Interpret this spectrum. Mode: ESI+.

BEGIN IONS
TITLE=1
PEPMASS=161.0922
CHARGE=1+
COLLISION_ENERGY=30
56.0497 3
69.0700 1
70.0654 3 C4H8N+ (C2H5NO3 lost)
72.0809 5
84.0445 20 C4H6NO+ (C2H7NO2 lost)
87.0440 7
96.0524 4
97.0841 5
98.0602 69 C5H8NO+ (CH5NO2 lost)
99.0440 1
102.0552 1 C4H8NO2+ (C2H5NO lost)
106.0481 1
115.0867 46 C5H11N2O+ (CH2O2 lost)
116.0620 1
116.0705 9 C5H10NO2+ (CH3NO lost)
116.1067 3
125.0711 55
126.0551 32
130.0502 16 C5H8NO3+ (CH5N lost)
143.0816 32
143.9990 1
144.0657 100 C6H10NO3+ (NH3 lost)
161.0932 23 C6H13N2O3+ precursor
END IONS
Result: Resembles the [M+H]+ spectrum of Glutamine, N-ethyl- (CCNC(CCC(N)=O)C(=O)O, m/z 175.1077); the precursor differs by -CH2. (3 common, 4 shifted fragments) That gives C6H12N2O3 ([M+H]+). Treat the relationship as a lead only. RT 7.9 min.

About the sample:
Sample origin: Arabidopsis thaliana
Mass spectrometer: Thermo Q Exactive HF hybrid Orbitrap
Run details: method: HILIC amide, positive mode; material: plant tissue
Data set: Arabidopsis Nit1 knockout metabolomics
Repository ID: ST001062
